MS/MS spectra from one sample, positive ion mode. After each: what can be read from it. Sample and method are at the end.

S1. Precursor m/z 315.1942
69.0696 = 100% C5H9+
71.0491 = 44% C4H7O+
77.0377 = 40% C6H5+
121.0991 = 35%
141.0690 = 49% C11H9+ (C9H18O3 lost)
143.0831 = 38%
144.0923 = 53%
159.1158 = 26%
161.0927 = 36%
188.0806 = 61%
189.0916 = 24% C12H13O2+ (C8H14O lost)
191.0888 = 31%
201.0883 = 24%
215.1429 = 21% C15H19O+ (C5H8O2 lost)
223.1480 = 28% C17H19+ (C3H8O3 lost)
224.0872 = 30%
249.1277 = 21% C18H17O+ (C2H10O2 lost)
255.1389 = 44% C17H19O2+ (C3H8O lost)
Ion formula C20H27O3+; adduct and structure open. RT 126 s.
Possible structures for C20H26O3 [M+H]+ (probability): Jolkinolide A, CC1=C2C(=CC3C4(C)CCCC(C)(C)C4CCC34OC24)OC1=O (0.18) | none of these (0.82)

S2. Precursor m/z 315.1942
81.0695 = 58% C6H9+
83.0863 = 48% C6H11+
95.0863 = 41% C7H11+
97.0253 = 49%
105.0697 = 100% C8H9+
119.0839 = 48%
129.0678 = 41%
131.0848 = 53% C10H11+ (C10H16O3 lost)
172.0879 = 62% C12H12O+•
173.0954 = 30% C12H13O+ (C8H14O2 lost)
175.1102 = 69%
185.1336 = 52%
194.1067 = 36%
195.1171 = 41% C15H15+ (C5H12O3 lost)
203.1068 = 53% C13H15O2+ (C7H12O lost)
211.1120 = 32% C15H15O+ (C5H12O2 lost)
212.1199 = 42% C15H16O+•
231.1380 = 50% C15H19O2+ (C5H8O lost)
Ion formula C20H27O3+; adduct and structure open. RT 132 s.

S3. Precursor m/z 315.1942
55.0547 = 100% C4H7+
119.0815 = 29%
123.0435 = 51% C7H7O2+ (C13H20O lost)
131.0836 = 41%
133.1021 = 34% C10H13+ (C10H14O3 lost)
147.0827 = 21%
157.1017 = 20% C12H13+ (C8H14O3 lost)
159.0802 = 40% C11H11O+ (C9H16O2 lost)
165.0879 = 33%
171.1162 = 40% C13H15+ (C7H12O3 lost)
175.1119 = 41% C12H15O+ (C8H12O2 lost)
183.0768 = 26%
194.1053 = 24%
199.1095 = 38%
199.1475 = 59% C15H19+ (C5H8O3 lost)
241.1607 = 99%
244.1076 = 79%
271.1691 = 91% C18H23O2+ (C2H4O lost)
Ion formula C20H27O3+; adduct and structure open. RT 132 s.

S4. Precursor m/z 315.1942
55.0545 = 47% C4H7+
67.0539 = 49% C5H7+
69.0706 = 100% C5H9+
77.0364 = 34%
97.0630 = 65%
109.0634 = 67%
119.0846 = 39% C9H11+ (C11H16O3 lost)
123.0433 = 60% C7H7O2+ (C13H20O lost)
131.0857 = 62% C10H11+ (C10H16O3 lost)
143.0802 = 39%
149.0571 = 75%
175.1110 = 47% C12H15O+ (C8H12O2 lost)
186.1041 = 55% C13H14O+•
194.0948 = 78% C11H14O3+•
199.1482 = 48% C15H19+ (C5H8O3 lost)
213.0905 = 58% C14H13O2+ (C6H14O lost)
231.1006 = 40% C14H15O3+ (C6H12 lost)
231.1373 = 46% C15H19O2+ (C5H8O lost)
Ion formula C20H27O3+; adduct and structure open. RT 137 s.

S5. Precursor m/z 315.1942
65.0377 = 28% C5H5+
69.0698 = 100% C5H9+
91.0559 = 22%
95.0850 = 38% C7H11+
109.1003 = 45% C8H13+
121.0630 = 60%
135.0811 = 82% C9H11O+ (C11H16O2 lost)
142.8887 = 52%
147.0787 = 85%
149.0938 = 32%
153.0540 = 38% C8H9O3+ (C12H18 lost)
161.0970 = 31% C11H13O+ (C9H14O2 lost)
171.0777 = 40%
185.0957 = 35% C13H13O+ (C7H14O2 lost)
189.0891 = 32%
189.1255 = 22%
198.1043 = 28% C14H14O+•
199.1110 = 48% C14H15O+ (C6H12O2 lost)
Ion formula C20H27O3+; adduct and structure open. RT 139 s.
Possible structures for C20H26O3 [M+H]+ (probability): CC1CC2C(C(O)CC3(C)C(=O)CCC23)C2(C)C=CC(=O)C=C12 (0.18) | CC12C=CC(=O)C=C1CCC1C2C(O)CC2(C)C(C=O)CCC12 (0.11) | CC1CC2C3CCC4=CC(=O)C=CC4(C)C3C(O)CC2(C)C1=O (0.09) | none of these (0.62)

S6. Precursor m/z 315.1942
57.0327 = 33% C3H5O+
69.0701 = 100% C5H9+
85.0634 = 35%
93.0697 = 68% C7H9+
109.0637 = 51%
121.0673 = 38%
121.1007 = 61%
125.0576 = 32%
147.0805 = 32% C10H11O+ (C10H16O2 lost)
153.0690 = 50% C12H9+ (C8H18O3 lost)
163.1110 = 68% C11H15O+ (C9H12O2 lost)
167.0815 = 47%
169.0994 = 46%
171.1175 = 31% C13H15+ (C7H12O3 lost)
185.0953 = 39% C13H13O+ (C7H14O2 lost)
187.0764 = 48% C12H11O2+ (C8H16O lost)
193.1234 = 33% C12H17O2+ (C8H10O lost)
201.1270 = 38% C14H17O+ (C6H10O2 lost)
Ion formula C20H27O3+; adduct and structure open. RT 142 s.
Possible structures for C20H26O3 [M+H]+ (probability): 4-Oxoretinoic acid, CC(C=CC1=C(C)C(=O)CCC1(C)C)=CC=CC(C)=CC(=O)O (0.06) | Jolkinolide A, CC1=C2C(=CC3C4(C)CCCC(C)(C)C4CCC34OC24)OC1=O (0.04) | none of these (0.90)

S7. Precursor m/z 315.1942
55.0535 = 70% C4H7+
69.0337 = 100% C4H5O+
69.0703 = 96% C5H9+
81.0690 = 60% C6H9+
91.0555 = 78%
95.0842 = 37%
113.0964 = 91% C7H13O+
119.0839 = 73%
123.0417 = 40%
133.1010 = 36% C10H13+ (C10H14O3 lost)
147.0802 = 26% C10H11O+ (C10H16O2 lost)
155.0861 = 66% C12H11+ (C8H16O3 lost)
161.0971 = 84% C11H13O+ (C9H14O2 lost)
169.1011 = 40% C13H13+ (C7H14O3 lost)
185.1316 = 50% C14H17+ (C6H10O3 lost)
201.1281 = 52% C14H17O+ (C6H10O2 lost)
254.1615 = 41%
259.1700 = 55% C17H23O2+ (C3H4O lost)
Ion formula C20H27O3+; adduct and structure open. RT 147 s.
Possible structures for C20H26O3 [M+H]+ (probability): Jolkinolide A, CC1=C2C(=CC3C4(C)CCCC(C)(C)C4CCC34OC24)OC1=O (0.18) | none of these (0.82)

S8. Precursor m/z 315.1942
55.0547 = 100% C4H7+
57.0341 = 84% C3H5O+
57.0698 = 98% C4H9+
83.0485 = 65% C5H7O+
91.0516 = 37%
105.0703 = 96% C8H9+
107.0848 = 63% C8H11+
109.0622 = 63%
121.1015 = 49%
133.1062 = 69%
139.0739 = 50%
176.0814 = 44%
177.0890 = 59%
184.0862 = 31%
186.1036 = 59% C13H14O+•
205.0966 = 47%
213.1641 = 54% C16H21+ (C4H6O3 lost)
227.1441 = 38% C16H19O+ (C4H8O2 lost)
Ion formula C20H27O3+; adduct and structure open. RT 147 s.

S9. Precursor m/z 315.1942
69.0704 = 100% C5H9+
81.0702 = 25% C6H9+
83.0494 = 20% C5H7O+
105.0338 = 48% C7H5O+
107.0848 = 84% C8H11+
121.0650 = 46% C8H9O+ (C12H18O2 lost)
129.0693 = 20% C10H9+ (C10H18O3 lost)
159.0793 = 39%
159.1169 = 24% C12H15+ (C8H12O3 lost)
171.1157 = 52%
173.0948 = 22%
185.0940 = 26%
187.1132 = 33%
203.1071 = 20% C13H15O2+ (C7H12O lost)
214.1346 = 20% C15H18O+•
227.1042 = 39%
241.0856 = 22%
241.1221 = 23% C16H17O2+ (C4H10O lost)
Ion formula C20H27O3+; adduct and structure open. RT 156 s.

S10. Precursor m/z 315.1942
57.0698 = 84% C4H9+
77.0380 = 47% C6H5+
97.0287 = 100% C5H5O2+
119.0860 = 25% C9H11+ (C11H16O3 lost)
123.0435 = 27% C7H7O2+ (C13H20O lost)
128.0601 = 27%
137.0599 = 33% C8H9O2+ (C12H18O lost)
145.1012 = 52% C11H13+ (C9H14O3 lost)
159.1190 = 35%
161.0588 = 45% C10H9O2+ (C10H18O lost)
169.0661 = 40%
183.1159 = 51%
185.0989 = 51%
185.1323 = 36% C14H17+ (C6H10O3 lost)
203.1061 = 98% C13H15O2+ (C7H12O lost)
213.1266 = 39% C15H17O+ (C5H10O2 lost)
223.1501 = 29%
226.0965 = 40%
Ion formula C20H27O3+; adduct and structure open. RT 162 s.

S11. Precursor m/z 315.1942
45.0326 = 37% C2H5O+
55.0539 = 29% C4H7+
57.0692 = 51% C4H9+
79.0542 = 100% C6H7+
93.0687 = 25%
105.0327 = 82% C7H5O+
139.0766 = 66%
149.1299 = 33%
156.0941 = 43% C12H12+•
172.0876 = 28% C12H12O+•
177.0911 = 30% C11H13O2+ (C9H14O lost)
183.1175 = 37% C14H15+ (C6H12O3 lost)
185.0959 = 49% C13H13O+ (C7H14O2 lost)
187.1445 = 36%
207.1152 = 31%
213.1639 = 42% C16H21+ (C4H6O3 lost)
221.1333 = 31% C17H17+ (C3H10O3 lost)
241.1968 = 29%
Ion formula C20H27O3+; adduct and structure open. RT 165 s.

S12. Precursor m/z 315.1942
57.0690 = 37% C4H9+
69.0706 = 97% C5H9+
81.0723 = 75%
97.1013 = 36% C7H13+
105.0711 = 54%
121.0640 = 100% C8H9O+ (C12H18O2 lost)
136.1234 = 44%
149.0604 = 96% C9H9O2+ (C11H18O lost)
169.1000 = 30%
173.0953 = 30% C12H13O+ (C8H14O2 lost)
174.1036 = 70% C12H14O+•
184.0890 = 29% C13H12O+•
187.1123 = 50% C13H15O+ (C7H12O2 lost)
193.0998 = 34%
213.0879 = 53%
255.1758 = 32%
267.1335 = 35%
271.2053 = 48% C19H27O+ (CO2 lost)
Ion formula C20H27O3+; adduct and structure open. RT 171 s.
Possible structures for C20H26O3 [M+H]+ (probability): Jolkinolide A, CC1=C2C(=CC3C4(C)CCCC(C)(C)C4CCC34OC24)OC1=O (0.19) | none of these (0.81)

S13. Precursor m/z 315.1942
69.0705 = 100% C5H9+
109.0634 = 15%
123.0798 = 26% C8H11O+ (C12H16O2 lost)
143.0832 = 25%
145.1013 = 35% C11H13+ (C9H14O3 lost)
155.0848 = 18% C12H11+ (C8H16O3 lost)
159.1168 = 33% C12H15+ (C8H12O3 lost)
161.0967 = 38% C11H13O+ (C9H14O2 lost)
173.0970 = 42% C12H13O+ (C8H14O2 lost)
173.1300 = 15%
185.0942 = 24%
187.0745 = 14% C12H11O2+ (C8H16O lost)
189.1303 = 17%
199.1163 = 32%
201.1248 = 23%
210.1408 = 20% C16H18+•
227.1042 = 77%
227.1779 = 15%
Ion formula C20H27O3+; adduct and structure open. RT 179 s.
Possible structures for C20H26O3 [M+H]+ (probability): CCc1cc2c(cc1C(=O)C=CC(=O)O)C(C)(C)CCC2(C)C (0.13) | none of these (0.87)

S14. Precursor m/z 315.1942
67.0545 = 43% C5H7+
69.0698 = 100% C5H9+
71.0485 = 20% C4H7O+
79.0530 = 29%
121.0644 = 84% C8H9O+ (C12H18O2 lost)
145.0971 = 28%
149.0938 = 52%
159.0800 = 30% C11H11O+ (C9H16O2 lost)
169.1009 = 21% C13H13+ (C7H14O3 lost)
175.1109 = 37% C12H15O+ (C8H12O2 lost)
185.1333 = 61% C14H17+ (C6H10O3 lost)
187.1104 = 38%
202.0965 = 18%
203.1046 = 46%
241.1607 = 42%
249.1675 = 24%
259.1704 = 30% C17H23O2+ (C3H4O lost)
269.1906 = 37% C19H25O+ (CH2O2 lost)
Ion formula C20H27O3+; adduct and structure open. RT 183 s.

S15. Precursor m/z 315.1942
81.0696 = 76% C6H9+
92.0616 = 49% C7H8+•
95.0849 = 85% C7H11+
105.0698 = 34% C8H9+
121.0604 = 12%
133.0656 = 100% C9H9O+ (C11H18O2 lost)
133.0976 = 16%
157.0989 = 22%
173.1325 = 17% C13H17+ (C7H10O3 lost)
175.1103 = 36%
192.0756 = 18%
193.1015 = 28%
203.1042 = 16%
208.1238 = 55% C16H16+•
213.1266 = 19% C15H17O+ (C5H10O2 lost)
217.1227 = 30% C14H17O2+ (C6H10O lost)
221.1331 = 13% C17H17+ (C3H10O3 lost)
241.1550 = 23%
Ion formula C20H27O3+; adduct and structure open. RT 186 s.
Possible structures for C20H26O3 [M+H]+ (probability): Kahweol, CC12C=Cc3occc3C1CCC13CC(CCC12)C(O)(CO)C3 (0.21) | none of these (0.79)

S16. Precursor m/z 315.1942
55.0175 = 80% C3H3O+
69.0691 = 93% C5H9+
81.0719 = 71%
97.0280 = 51% C5H5O2+
97.0655 = 64% C6H9O+
105.0701 = 45% C8H9+
119.0840 = 52%
142.0786 = 100% C11H10+•
147.0777 = 36%
157.0985 = 34%
167.0849 = 41% C13H11+ (C7H16O3 lost)
171.1162 = 67% C13H15+ (C7H12O3 lost)
201.0878 = 68%
214.0958 = 52%
224.0938 = 34%
231.1024 = 47% C14H15O3+ (C6H12 lost)
231.1380 = 76% C15H19O2+ (C5H8O lost)
235.1337 = 85% C14H19O3+ (C6H8 lost)
Ion formula C20H27O3+; adduct and structure open. RT 188 s.

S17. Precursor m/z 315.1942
55.0530 = 28%
57.0709 = 61% C4H9+
69.0696 = 100% C5H9+
97.1001 = 16%
105.0697 = 40% C8H9+
107.0836 = 14%
121.0643 = 33% C8H9O+ (C12H18O2 lost)
123.1168 = 39% C9H15+ (C11H12O3 lost)
133.0255 = 26%
133.0997 = 34%
137.0574 = 11%
157.1008 = 24% C12H13+ (C8H14O3 lost)
173.0938 = 24%
203.1067 = 24% C13H15O2+ (C7H12O lost)
206.1082 = 10%
236.1536 = 14%
239.1427 = 27% C17H19O+ (C3H8O2 lost)
243.1747 = 23% C17H23O+ (C3H4O2 lost)
Ion formula C20H27O3+; adduct and structure open. RT 189 s.
Possible structures for C20H26O3 [M+H]+ (probability): Jolkinolide A, CC1=C2C(=CC3C4(C)CCCC(C)(C)C4CCC34OC24)OC1=O (0.20) | none of these (0.80)

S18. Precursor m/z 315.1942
67.0545 = 24% C5H7+
69.0707 = 100% C5H9+
91.0538 = 34% C7H7+
95.0851 = 52% C7H11+
105.0333 = 30% C7H5O+
105.0678 = 31%
119.0857 = 33% C9H11+ (C11H16O3 lost)
149.0940 = 33%
157.0983 = 35%
168.0924 = 24%
175.1126 = 32% C12H15O+ (C8H12O2 lost)
191.1074 = 42% C12H15O2+ (C8H12O lost)
200.1201 = 22% C14H16O+•
205.0829 = 41%
212.1172 = 23%
226.1349 = 47% C16H18O+•
237.1250 = 42%
297.1816 = 15%
Ion formula C20H27O3+; adduct and structure open. RT 189 s.
Possible structures for C20H26O3 [M+H]+ (probability): Jolkinolide A, CC1=C2C(=CC3C4(C)CCCC(C)(C)C4CCC34OC24)OC1=O (0.13) | none of these (0.87)

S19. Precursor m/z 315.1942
57.0706 = 76% C4H9+
67.0542 = 55% C5H7+
81.0694 = 95% C6H9+
83.0857 = 100% C6H11+
93.0685 = 51%
149.0594 = 68% C9H9O2+ (C11H18O lost)
149.0949 = 98%
160.0866 = 98%
161.0930 = 24%
173.0971 = 60% C12H13O+ (C8H14O2 lost)
175.1097 = 65%
194.1090 = 61% C15H14+•
212.1177 = 38%
217.9748 = 25%
221.0898 = 20%
231.1732 = 43%
244.2601 = 16%
253.1194 = 27%
Ion formula C20H27O3+; adduct and structure open. RT 206 s.

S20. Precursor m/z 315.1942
61.0398 = 44%
69.0692 = 95% C5H9+
105.0698 = 28% C8H9+
107.0844 = 57%
121.0629 = 49%
123.0445 = 69% C7H7O2+ (C13H20O lost)
123.1200 = 66%
133.1004 = 100% C10H13+ (C10H14O3 lost)
161.0966 = 48% C11H13O+ (C9H14O2 lost)
170.1089 = 70% C13H14+•
171.1174 = 60% C13H15+ (C7H12O3 lost)
182.1052 = 75%
185.1322 = 55% C14H17+ (C6H10O3 lost)
187.1118 = 33% C13H15O+ (C7H12O2 lost)
209.1322 = 46% C16H17+ (C4H10O3 lost)
226.1301 = 71%
237.1665 = 41%
259.1701 = 31% C17H23O2+ (C3H4O lost)
Ion formula C20H27O3+; adduct and structure open. RT 215 s.

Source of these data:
Organism or sample type: Sandwithia guyanensis
MS platform: 6520 Quadrupole Time-of-Flight LC/MS
Preparation in this study: Bark extract fractionated chromatographically; fractions analysed by LC-MS/MS in positive mode on an Agilent 6520 QTOF.
Fraction: F6
Material: bark
Data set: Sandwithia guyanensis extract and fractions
